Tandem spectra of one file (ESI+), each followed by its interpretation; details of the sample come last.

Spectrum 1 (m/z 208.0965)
208.0966,9 [precursor] 180.1015,11 [C10H14NO2+] 180.0653,5 [C9H10NO3+] 152.0703,28 [C8H10NO2+] 143.9966,5 136.0755,6 [C8H10NO+] 134.0598,100 [C8H8NO+] 108.0442,48 [C6H6NO+] 106.0650,43 [C7H8N+] 102.9702,5 84.9596,16 79.0543,10 [C6H7+]
Assignment: The ion is C11H14NO3+. tR 2.3 min.

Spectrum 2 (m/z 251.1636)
251.1624,5 [precursor] 233.1528,10 [C15H21O2+] 215.1429,67 [C15H19O+] 203.1429,6 [C14H19O+] 200.1193,5 187.1115,19 [C13H15O+] 186.1037,6 175.1115,60 [C12H15O+] 173.0959,100 [C12H13O+] 172.0879,4 161.0959,89 [C11H13O+] 160.0880,8 159.0803,12 158.0722,4 145.1010,14 [C11H13+] 135.0802,50 [C9H11O+]
Assignment: The ion is C15H23O3+. tR 2.3 min.

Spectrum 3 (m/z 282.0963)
264.0864,5 [C13H14NO5+] 246.0754,8 [C13H12NO4+] 236.0913,26 [C12H14NO4+] 218.0809,51 [C12H12NO3+] 201.0544,5 [C12H9O3+] 200.0702,41 [C12H10NO2+] 190.0859,24 [C11H12NO2+] 182.0596,9 [C12H8NO+] 172.0754,14 [C11H10NO+] 166.0861,5 [C9H12NO2+] 157.0646,7 [C11H9O+] 131.0488,5 [C9H7O+] 120.0806,100 [C8H10N+] 103.0540,5 [C8H7+]
Assignment: C13H16NO6+; most likely C13H15NO6 as [M+H]+. No structure assigned. tR 2.1 min.
Structure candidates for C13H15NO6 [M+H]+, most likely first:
- 0.15 O=C(O)CC(O)C(=O)NC(Cc1ccccc1)C(=O)O (in silico)
- 0.07 O=C(CC(O)C(=O)O)NC(Cc1ccccc1)C(=O)O (in silico)
- 0.78 something else

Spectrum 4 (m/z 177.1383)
177.1382,100 [precursor] 134.0961,8 [C9H12N+] 120.0805,35 [C8H10N+] 94.0650,96 [C6H8N+] 84.0807,10 [C5H10N+]
Assignment: The ion is C11H17N2+. tR 1.9 min.
Structure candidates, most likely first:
- 0.20 N-Methylnicotinium, CN1CCCC1c1ccc[n+](C)c1 as [M]+
- 0.06 Methylnicotine, Cc1ccc(C2CCCN2C)cn1 as [M+H]+
- 0.74 something else

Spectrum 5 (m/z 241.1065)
241.1040,12 [precursor] 167.0701,100 [C9H11O3+] 139.0751,30 [C8H11O2+] 111.0439,66 [C6H7O2+] 93.0333,4 [C6H5O+]
Assignment: C12H17O5+; most likely C12H16O5 as [M+H]+. No structure assigned. tR 2.2 min.
Structure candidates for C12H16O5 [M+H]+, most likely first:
- 0.18 CCOc1cc(C2OCC(CO)O2)ccc1O (in silico)
- 0.82 something else

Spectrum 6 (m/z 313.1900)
163.1227,70 [C10H15N2+] 151.0751,100 [C9H11O2+] 123.0438,39 [C7H7O2+] 106.0650,5 [C7H8N+] 84.0807,7 [C5H10N+]
Assignment: The ion is C19H25N2O2+. tR 1.7 min.

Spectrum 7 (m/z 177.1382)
177.1383,100 [precursor] 134.0962,7 [C9H12N+] 120.0806,35 [C8H10N+] 94.0650,94 [C6H8N+] 84.0807,10 [C5H10N+]
Assignment: The ion is C11H17N2+. tR 2.0 min.
Structure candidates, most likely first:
- 0.20 N-Methylnicotinium, CN1CCCC1c1ccc[n+](C)c1 as [M]+
- 0.06 Methylnicotine, Cc1ccc(C2CCCN2C)cn1 as [M+H]+
- 0.74 something else

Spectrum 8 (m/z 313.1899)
163.1228,73 [C10H15N2+] 151.0752,100 [C9H11O2+] 123.0438,41 [C7H7O2+] 106.0649,5 [C7H8N+] 84.0807,7 [C5H10N+]
Assignment: The ion is C19H25N2O2+. tR 1.9 min.

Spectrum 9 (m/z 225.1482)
207.1374,29 [C13H19O2+] 207.0660,10 189.1271,21 [C13H17O+] 181.1218,13 [C11H17O2+] 171.1166,8 169.0490,9 165.1270,10 165.0911,12 [C10H13O2+] 163.1115,33 [C11H15O+] 161.1323,22 [C12H17+] 161.0957,11 [C11H13O+] 151.1115,50 [C10H15O+] 149.0958,32 [C10H13O+] 147.1166,16 [C11H15+] 145.1009,24 [C11H13+] 141.0907,11 137.0958,50 [C9H13O+] 135.1167,21 [C10H15+] 133.1010,10 [C10H13+] 123.1167,12 [C9H15+] 123.0802,52 [C8H11O+] 121.1010,33 [C9H13+] 121.0645,12 [C8H9O+] 119.0854,30 [C9H11+] 109.1011,21 [C8H13+] 109.0645,13 [C7H9O+] 107.0853,60 [C8H11+] 105.0697,19 [C8H9+] 97.0646,17 [C6H9O+] 95.0854,100 [C7H11+] 95.0490,10 [C6H7O+] 93.0697,19 [C7H9+] 85.0647,14 [C5H9O+] 83.0492,19 [C5H7O+] 81.0699,15 [C6H9+] 79.0542,12 [C6H7+]
Assignment: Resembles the [M+H]+ spectrum of Walleminone (C=C1CC(O)C(O)C(C)C(=O)CC2C1CC2(C)C, m/z 253.1798); the precursor differs by -C2H4. Ion C13H21O3+, neutral C13H20O3. The link is tentative. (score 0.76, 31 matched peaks). tR 2.1 min.

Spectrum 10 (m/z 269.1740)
269.1738,28 [precursor] 251.1635,11 [C15H23O3+] 251.1176,5 233.1531,36 [C15H21O2+] 215.1427,40 [C15H19O+] 205.1584,13 [C14H21O+] 203.1427,55 [C14H19O+] 197.1319,9 [C15H17+] 191.1425,5 [C13H19O+] 187.1476,25 [C14H19+] 187.1116,8 [C13H15O+] 185.1321,9 [C14H17+] 177.1270,9 [C12H17O+] 175.1469,12 [C13H19+] 175.1114,100 [C12H15O+] 173.1321,5 [C13H17+] 173.0958,16 [C12H13O+] 161.0957,11 159.1165,20 [C12H15+] 159.0802,6 157.1009,23 [C12H13+] 147.1165,47 [C11H15+] 147.0801,10 [C10H11O+] 145.1009,30 [C11H13+] 135.0801,9 [C9H11O+] 133.1009,8 [C10H13+] 131.0852,11 [C10H11+] 119.0853,16 [C9H11+] 111.0803,6 [C7H11O+] 109.0646,11 [C7H9O+] 107.0853,11 [C8H11+] 105.0696,13 [C8H9+] 95.0853,7 [C7H11+] 93.0697,12 [C7H9+] 91.0540,5 81.0699,10 [C6H9+]
Assignment: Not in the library, but it fragments like Verrucarol (CC1=CC2OC3CC(O)C(C)(C2(CO)CC1)C31CO1) offset by +2.0157 = +H2. That gives C15H24O4 ([M+H]+). Suggests two more hydrogens (a reduced form). The formula is firmer than the structure. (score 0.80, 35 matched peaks). tR 2.1 min.

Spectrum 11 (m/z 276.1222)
276.1222,100 [precursor] 247.0829,2 230.1171,54 [C14H16NO2+] 202.0857,25 [C12H12NO2+] 201.0774,6 [C12H11NO2+•] 189.0905,25 [C12H13O2+] 184.0752,13 [C12H10NO+] 161.0594,8 [C10H9O2+] 156.0804,3 [C11H10N+]
Assignment: C15H18NO4+; most likely C15H17NO4 as [M+H]+. No structure assigned. tR 1.8 min.

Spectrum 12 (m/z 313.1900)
296.1272,14 175.1226,5 [C11H15N2+] 163.1228,67 [C10H15N2+] 151.0751,100 [C9H11O2+] 148.0754,35 [C9H10NO+] 123.0438,38 [C7H7O2+] 106.0650,4 [C7H8N+] 106.0286,20 [C6H4NO+] 84.0807,8 [C5H10N+]
Assignment: The ion is C19H25N2O2+. tR 1.8 min.

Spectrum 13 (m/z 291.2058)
291.2054,21 [precursor] 273.1951,100 [C17H25N2O+] 175.0861,14 [C10H11N2O+] 149.1069,24 [C9H13N2+] 132.0803,13 [C9H10N+]
Assignment: C17H27N2O2+; most likely C17H26N2O2 as [M+H]+. No structure assigned. tR 2.0 min.

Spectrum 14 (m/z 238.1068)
238.1071,12 [precursor] 220.1320,13 220.0970,12 [C12H14NO3+] 197.1170,51 193.0492,100 [C10H9O4+] 192.1015,5 [C11H14NO2+] 179.1065,26 [C11H15O2+] 178.0494,6 [C9H8NO3+] 152.0701,6 [C8H10NO2+] 135.1167,14 [C10H15+] 133.1009,9 [C10H13+] 107.0853,11 [C8H11+] 96.0442,10 [C5H6NO+]
Assignment: The ion is C12H16NO4+. tR 2.2 min.

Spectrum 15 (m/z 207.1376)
207.1369,18 [precursor] 189.1271,15 [C13H17O+] 175.0387,5 165.1272,11 [C11H17O+] 161.1323,14 [C12H17+] 149.0959,42 [C10H13O+] 147.1166,10 [C11H15+] 135.1166,7 [C10H15+] 135.0802,7 [C9H11O+] 123.0802,41 [C8H11O+] 121.1011,10 [C9H13+] 119.0854,16 [C9H11+] 119.0490,7 [C8H7O+] 113.0595,6 [C6H9O2+] 107.0854,12 [C8H11+] 105.0696,7 [C8H9+] 95.0854,100 [C7H11+] 93.0698,6 [C7H9+] 91.0541,6 [C7H7+] 85.0647,8 [C5H9O+]
Assignment: The ion is C13H19O2+. tR 1.9 min.
Structure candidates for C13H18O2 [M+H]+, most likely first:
- 0.08 4-Oxo-b-ionone, CC(=O)C=CC1=C(C)C(=O)CCC1(C)C
- 0.05 3,5,5-trimethyl-4-[(E)-3-oxobut-1-enyl]cyclohex-2-en-1-one, CC(=O)C=CC1C(C)=CC(=O)CC1(C)C
- 0.87 something else

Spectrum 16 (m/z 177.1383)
177.1383,100 [precursor] 134.0961,7 [C9H12N+] 120.0806,32 [C8H10N+] 94.0650,92 [C6H8N+] 84.0807,10 [C5H10N+]
Assignment: The ion is C11H17N2+. tR 1.6 min.
Structure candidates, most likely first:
- 0.20 N-Methylnicotinium, CN1CCCC1c1ccc[n+](C)c1 as [M]+
- 0.06 Methylnicotine, Cc1ccc(C2CCCN2C)cn1 as [M+H]+
- 0.74 something else

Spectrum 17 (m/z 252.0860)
234.0949,11 234.0750,6 [C12H12NO4+] 216.0846,17 206.0809,6 [C11H12NO3+] 188.0896,8 174.0742,12 134.0445,82 [C4H8NO4+] 116.0340,24 [C4H6NO3+] 100.0756,6 91.0541,100 [C7H7+] 88.0392,52 [C3H6NO2+]
Assignment: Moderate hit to Phenylacetylaspartic acid, O=C(O)CC(NC(=O)Cc1ccccc1)C(=O)O; C12H13NO5 as [M+H]+. The formula is firmer than the structure. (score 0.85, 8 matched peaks). tR 1.8 min.

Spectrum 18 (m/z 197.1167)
197.1168,94 [precursor] 179.1063,69 [C11H15O2+] 179.0702,6 167.1065,20 161.0958,25 [C11H13O+] 155.0700,14 151.1116,19 [C10H15O+] 151.0753,5 [C9H11O2+] 149.0957,7 140.0465,10 137.0955,8 [C9H13O+] 137.0597,7 [C8H9O2+] 135.1165,21 [C10H15+] 133.1009,59 [C10H13+] 121.1010,15 121.0644,5 [C8H9O+] 119.0854,15 [C9H11+] 109.1009,7 [C8H13+] 109.0647,6 [C7H9O+] 107.0853,100 [C8H11+] 105.0697,12 [C8H9+] 95.0853,6 [C7H11+] 93.0696,11 [C7H9+] 91.0543,7 [C7H7+] 81.0699,5 [C6H9+]
Assignment: Formula C11H16O3, ion [M+H]+. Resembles Loliolide (CC12CC(O)CC(C)(C)C1=CC(=O)O2) but not peak for peak; possibly an isomer. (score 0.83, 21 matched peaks). tR 2.3 min.

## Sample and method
Acquired on: Q Exactive
Method: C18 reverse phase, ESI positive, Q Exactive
Material: tobacco stain extract
Run type: standard
Extract: methanol-water (1:1)
Data set: phase2 1000 teeth
